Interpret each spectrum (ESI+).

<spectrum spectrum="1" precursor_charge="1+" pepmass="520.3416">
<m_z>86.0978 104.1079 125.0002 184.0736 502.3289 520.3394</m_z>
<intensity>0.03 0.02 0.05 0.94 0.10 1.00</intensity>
<ion>"" "" "C2H6O4P+" "C5H15NO4P+" "C26H49NO6P+ (loss of H2O)" "C26H51NO7P+ (precursor)"</ion>
</spectrum>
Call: Lipid: LPC 18:2 (C26H50NO7P, [M+H]+). RT = 1.1 min

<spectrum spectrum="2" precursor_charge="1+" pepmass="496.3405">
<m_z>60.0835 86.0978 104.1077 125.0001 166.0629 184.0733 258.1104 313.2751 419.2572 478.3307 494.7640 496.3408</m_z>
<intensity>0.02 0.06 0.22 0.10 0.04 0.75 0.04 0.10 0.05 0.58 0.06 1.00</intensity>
<ion>"" "" "C5H14NO+" "C2H6O4P+" "C5H13NO3P+" "C5H15NO4P+" "C8H21NO6P+" "C19H37O3+ (loss of C5H14NO4P)" "C21H40O6P+ (loss of C3H11NO)" "C24H49NO6P+ (loss of H2O)" "" "C24H51NO7P+ (precursor)"</ion>
</spectrum>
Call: Fragments are those of a lysophosphatidylcholine. Mass fits LPC 16:0, C24H50NO7P, as [M+H]+. RT = 1.6 min

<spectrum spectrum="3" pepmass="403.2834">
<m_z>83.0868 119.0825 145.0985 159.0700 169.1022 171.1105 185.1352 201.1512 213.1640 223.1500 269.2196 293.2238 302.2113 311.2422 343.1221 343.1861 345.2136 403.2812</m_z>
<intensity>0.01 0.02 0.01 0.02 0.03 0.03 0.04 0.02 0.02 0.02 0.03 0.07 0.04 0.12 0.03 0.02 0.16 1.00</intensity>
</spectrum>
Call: Not annotated. RT = 2.1 min

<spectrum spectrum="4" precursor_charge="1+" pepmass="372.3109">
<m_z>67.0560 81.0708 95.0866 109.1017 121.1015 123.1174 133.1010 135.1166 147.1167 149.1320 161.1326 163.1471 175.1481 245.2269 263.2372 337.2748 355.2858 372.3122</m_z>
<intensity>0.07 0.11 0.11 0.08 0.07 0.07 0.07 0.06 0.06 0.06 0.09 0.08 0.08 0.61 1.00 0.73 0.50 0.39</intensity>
<ion>"" "C6H9+" "C7H11+" "C8H13+" "C9H13+" "C9H15+" "C10H13+" "C10H15+" "C11H15+" "C11H17+" "C12H17+" "" "C13H19+ (loss of C8H23NO4)" "C18H29+ (loss of C3H13NO4)" "C18H31O+ (loss of C3H11NO3)" "C21H37O3+ (loss of H2O + NH3)" "" "C21H42NO4+ (precursor)"</ion>
</spectrum>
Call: Level 3: C21H38O4 | [M+NH4]+ | MG 18:2 or isomer. (monoacylglycerol). RT = 2.2 min

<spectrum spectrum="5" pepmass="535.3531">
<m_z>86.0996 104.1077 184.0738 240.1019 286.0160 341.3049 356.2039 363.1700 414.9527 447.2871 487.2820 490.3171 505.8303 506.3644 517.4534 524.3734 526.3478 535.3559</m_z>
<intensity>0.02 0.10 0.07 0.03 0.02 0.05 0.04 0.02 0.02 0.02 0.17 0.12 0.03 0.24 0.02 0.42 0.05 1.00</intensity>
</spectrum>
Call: No annotation. RT = 2.5 min

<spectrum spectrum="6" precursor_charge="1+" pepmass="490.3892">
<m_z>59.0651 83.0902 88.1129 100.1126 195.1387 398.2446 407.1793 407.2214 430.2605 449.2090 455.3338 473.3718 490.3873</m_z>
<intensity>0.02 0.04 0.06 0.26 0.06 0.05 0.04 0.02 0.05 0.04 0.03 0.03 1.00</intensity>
<ion>"" "" "C5H14N+" "C6H14N+" "C12H19O2+" "" "" "" "" "" "" "" "C30H52NO4+ (precursor)"</ion>
</spectrum>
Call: Ion formula probably C30H52NO4+. RT = 2.8 min

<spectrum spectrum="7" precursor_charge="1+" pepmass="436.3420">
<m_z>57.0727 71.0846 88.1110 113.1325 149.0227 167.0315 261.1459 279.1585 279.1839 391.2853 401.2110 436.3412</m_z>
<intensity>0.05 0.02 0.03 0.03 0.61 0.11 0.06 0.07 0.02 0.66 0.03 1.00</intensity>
<ion>"" "" "" "C8H17+" "C8H5O3+" "" "" "C16H23O4+ (loss of C10H23N)" "" "C24H39O4+ (loss of C2H7N)" "" "C26H46NO4+ (precursor)"</ion>
</spectrum>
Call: Likely formula C26H42O4 ([M+NH4]+, ion C26H46NO4+). Likely class: Benzene and substituted derivatives. RT = 3.7 min

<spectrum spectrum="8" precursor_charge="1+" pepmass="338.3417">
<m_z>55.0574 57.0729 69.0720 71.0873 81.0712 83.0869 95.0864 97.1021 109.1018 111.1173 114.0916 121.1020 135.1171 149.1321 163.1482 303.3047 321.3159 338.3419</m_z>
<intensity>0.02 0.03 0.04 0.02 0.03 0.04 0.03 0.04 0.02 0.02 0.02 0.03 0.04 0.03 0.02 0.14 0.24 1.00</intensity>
<ion>"" "" "" "" "" "" "C7H11+" "C7H13+" "C8H13+" "C8H15+" "C6H12NO+" "C9H13+" "C10H15+" "C11H17+ (loss of C11H27NO)" "C12H19+ (loss of C10H25NO)" "C22H39+ (loss of H2O + NH3)" "C22H41O+ (loss of NH3)" "C22H44NO+ (precursor)"</ion>
</spectrum>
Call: The ion is C22H44NO+. Likely class: Fatty Acyls. RT = 4.4 min

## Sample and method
Source: Mus musculus
Health: diabetic
Material: plasma
Enos background: +/+
Genotype: db/db
Dataset: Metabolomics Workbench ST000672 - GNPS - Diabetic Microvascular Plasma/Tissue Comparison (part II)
